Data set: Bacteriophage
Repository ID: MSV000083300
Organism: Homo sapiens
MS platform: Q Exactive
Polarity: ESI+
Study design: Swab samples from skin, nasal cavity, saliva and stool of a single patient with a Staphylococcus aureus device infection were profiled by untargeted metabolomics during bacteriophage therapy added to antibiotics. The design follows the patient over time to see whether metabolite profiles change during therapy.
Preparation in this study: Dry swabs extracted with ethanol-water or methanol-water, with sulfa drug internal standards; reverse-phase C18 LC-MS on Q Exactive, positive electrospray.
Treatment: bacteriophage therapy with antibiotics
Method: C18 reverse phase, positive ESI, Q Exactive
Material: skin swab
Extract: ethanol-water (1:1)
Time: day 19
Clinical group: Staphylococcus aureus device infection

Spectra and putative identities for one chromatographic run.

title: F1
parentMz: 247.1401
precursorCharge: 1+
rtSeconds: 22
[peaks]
[60.0561,7]
[70.0655,17] [C4H8N+]
[72.0811,11] [C4H10N+]
[86.0966,39] [C5H12N+]
[112.0870,6] [C5H10N3+]
[115.0867,14] [C5H11N2O+]
[116.0707,16] [C5H10NO2+]
[142.0863,6] [C7H12NO2+]
[149.0122,11]
[158.0926,5] [C6H12N3O2+]
[172.9529,7]
[173.0125,5]
[175.1191,40] [C6H15N4O2+]
[187.1078,14] [C8H15N2O3+]
[188.0919,37] [C8H14NO4+]
[201.1321,7]
[228.9795,14]
[247.1404,100] [precursor]
Result: Ion C9H19N4O4+, likely [M+H]+ of C9H18N4O4; structure open. Likely class: Carboxylic acids and derivatives. Confidence 0.81.
Candidates for C9H18N4O4 [M+H]+, with the chance of each: CC(O)C(=O)NC(CCCNC(=N)N)C(=O)O (in silico) (0.17); Octopine, CC(NC(CCCNC(=N)N)C(=O)O)C(=O)O (0.03); something else (0.80)

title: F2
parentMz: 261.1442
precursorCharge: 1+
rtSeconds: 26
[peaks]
[70.0656,3] [C4H8N+]
[84.0446,2] [C4H6NO+]
[84.0810,4] [C5H10N+]
[85.0285,3] [C4H5O2+]
[86.0966,100] [C5H12N+]
[87.1001,2]
[95.0606,3]
[97.0286,2]
[98.9844,2]
[99.0443,3]
[102.0549,3] [C4H8NO2+]
[129.1021,2] [C6H13N2O+]
[130.0497,6] [C5H8NO3+]
[148.0605,20] [C5H10NO4+]
[149.0125,5]
[163.0278,2]
[191.0228,3]
[261.1462,12] [precursor]
Result: Formula C11H20N2O5, ion [M+H]+. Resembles Leu-Glu (CC(C)CC(N)C(=O)NC(CCC(=O)O)C(=O)O) but not peak for peak; possibly an isomer. Compound class: Organic acids and derivatives / Carboxylic acids and derivatives.

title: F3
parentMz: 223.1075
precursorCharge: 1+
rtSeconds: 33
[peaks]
[70.0654,3]
[95.0489,2]
[120.0808,100] [C8H10N+]
[121.0396,7] [C6H5N2O+]
[123.0804,3]
[139.0501,28] [C6H7N2O2+]
[163.0387,4]
[177.0547,5] [C10H9O3+]
[177.1108,3]
[195.0518,2]
[205.0985,4]
[223.1086,39] [precursor]
Result: Ion C11H15N2O3+, likely [M+H]+ of C11H14N2O3; structure open. Likely class: Carboxylic acids and derivatives. Confidence 0.97.
Candidates for C11H14N2O3 [M+H]+, with the chance of each: Glycyl-phenylalanine, NCC(=O)NC(Cc1ccccc1)C(=O)O (0.25); 2-(pentanoylamino)pyridine-3-carboxylic acid, CCCCC(=O)Nc1ncccc1C(=O)O (0.03); something else (0.72)

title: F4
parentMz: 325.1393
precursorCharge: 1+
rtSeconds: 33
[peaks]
[61.0290,4] [C2H5O2+]
[70.0655,6] [C4H8N+]
[83.0494,4] [C5H7O+]
[85.0285,8] [C4H5O2+]
[85.0646,6] [C5H9O+]
[102.0914,27] [C5H12NO+]
[121.0401,5] [C6H5N2O+]
[127.0755,6] [C7H11O2+]
[135.1754,4]
[138.8924,4]
[139.0503,36] [C6H7N2O2+]
[176.1285,31]
[247.2453,5]
[293.1107,20]
[307.1285,8] [C15H19N2O5+]
[325.1400,100] [precursor]
Result: Tentative composition C15H21N2O6+. Confidence 0.87.
Candidates for C15H20N2O6 [M+H]+, with the chance of each: COC(=O)CC1CCC(NC(=O)c2ncccc2O)C(CO)O1 (in silico) (0.12); something else (0.88)

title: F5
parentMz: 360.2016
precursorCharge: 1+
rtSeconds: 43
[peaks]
[59.9756,6]
[86.0963,12]
[102.0914,100]
[123.1170,19] [C9H15+]
[203.0547,24] [C8H11O6+]
[220.0813,21] [C8H14NO6+]
[260.1128,58] [C11H18NO6+]
[360.2031,100] [precursor]
Result: Level 4: C17H30NO7+.

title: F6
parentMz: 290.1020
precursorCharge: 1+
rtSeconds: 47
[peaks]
[119.0491,23] [C8H7O+]
[123.0441,35] [C7H7O2+]
[126.0550,100] [C6H8NO2+]
[147.0439,25] [C9H7O2+]
[165.0547,29] [C9H9O3+]
[290.1021,46] [precursor]
Result: Ion C15H16NO5+, likely [M+H]+ of C15H15NO5; structure open. Confidence 0.88.
Candidates for C15H15NO5 [M+H]+, with the chance of each: Cc1c(O)c(=O)ccn1C(Cc1ccc(O)cc1)C(=O)O (0.30); Cc1cc(O)cc(=O)n1C(Cc1ccc(O)cc1)C(=O)O (in silico) (0.08); something else (0.62)

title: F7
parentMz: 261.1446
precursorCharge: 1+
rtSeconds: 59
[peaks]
[84.0445,35] [C4H6NO+]
[86.0965,100] [C5H12N+]
[130.0500,16] [C5H8NO3+]
[132.1019,57] [C6H14NO2+]
[142.0499,4] [C6H8NO3+]
[198.1129,15] [C10H16NO3+]
[215.0582,3]
[244.1180,10] [C11H18NO5+]
Result: C11H20N2O5, seen as [M+H]+. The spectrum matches gamma-Glutamylleucine, CC(C)CC(NC(=O)CCC(N)C(=O)O)C(=O)O (MSI level 2). Stereochemistry is not determined. Compound class: Organic acids and derivatives / Carboxylic acids and derivatives.

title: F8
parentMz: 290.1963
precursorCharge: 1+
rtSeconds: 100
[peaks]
[60.0811,9] [C3H10N+]
[62.9820,3]
[85.0286,60] [C4H5O2+]
[123.0441,51] [C7H7O2+]
[139.0390,100] [C7H7O3+]
[145.0495,19] [C6H9O4+]
[147.0437,20] [C9H7O2+]
[161.0600,5]
[163.0382,4]
[165.0546,18]
[169.0499,3]
[179.0700,6]
[207.0654,8]
[290.1964,37] [precursor]
Result: acylcarnitine; CAR 7:0;O; C14H27NO5; [M+H]+.

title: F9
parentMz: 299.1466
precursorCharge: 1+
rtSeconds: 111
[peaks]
[115.0366,4] [C3H8NaO3+]
[123.0415,2] [C5H8NaO2+]
[155.1365,2]
[207.0996,12] [C10H16NaO3+]
[225.1094,4] [C10H18NaO4+]
[239.1264,8] [C11H20NaO4+]
[251.1263,2] [C12H20NaO4+]
[281.1362,11] [C13H22NaO5+]
[299.1469,100] [precursor]
Result: Ion C13H24NaO6+, likely [M+Na]+ of C13H24O6; structure open. Confidence 0.99.

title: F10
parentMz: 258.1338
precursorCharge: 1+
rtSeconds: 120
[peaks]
[55.0548,23] [C4H7+]
[69.0338,3] [C4H5O+]
[69.0703,5] [C5H9+]
[83.0858,49] [C6H11+]
[84.0446,34] [C4H6NO+]
[85.0286,3] [C4H5O2+]
[98.9756,3]
[102.0551,32] [C4H8NO2+]
[111.0806,35] [C7H11O+]
[116.9861,3]
[130.0500,69] [C5H8NO3+]
[143.0019,3]
[148.0605,100] [C5H10NO4+]
[153.0548,3]
[185.0811,10]
[212.1286,3] [C11H18NO3+]
[223.0556,3]
[258.1343,18] [precursor]
Result: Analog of FA 11:1 amide of glutamic acid; mass difference -56.0626, -C4H8. Ion C12H20NO5+, neutral C12H19NO5. Treat the relationship as a lead only.

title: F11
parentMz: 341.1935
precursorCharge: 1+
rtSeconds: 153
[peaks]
[94.8602,1]
[123.0422,2] [C5H8NaO2+]
[225.1110,2]
[267.1567,16] [C13H24NaO4+]
[323.1461,1]
[323.1845,3]
[341.1938,100] [precursor]
Result: Ion C16H30NaO6+, likely [M+Na]+ of C16H30O6; structure open. Confidence 0.96.

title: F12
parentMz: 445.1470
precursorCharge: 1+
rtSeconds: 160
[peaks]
[74.9547,2]
[75.0686,2]
[89.0594,3] [C4H9O2+]
[123.0438,4] [C7H7O2+]
[137.0602,3] [C8H9O2+]
[151.0391,5] [C8H7O3+]
[163.0390,5] [C9H7O3+]
[167.0710,3] [C9H11O3+]
[217.1051,3] [C8H18NaO5+]
[218.0564,3]
[248.0662,14] [C11H13NaO5+•]
[252.8584,2]
[391.4743,2]
[415.1381,13] [C20H24NaO8+]
[445.1477,100] [precursor]
Result: Ion C21H26NaO9+, likely [M+Na]+ of C21H26O9; structure open. Confidence 0.91.
Candidates for C21H26O9 [M+Na]+, with the chance of each: COc1cc(C(O)C(CO)Oc2c(OC)cc(C(=O)CCO)cc2OC)ccc1O (0.31); something else (0.69)
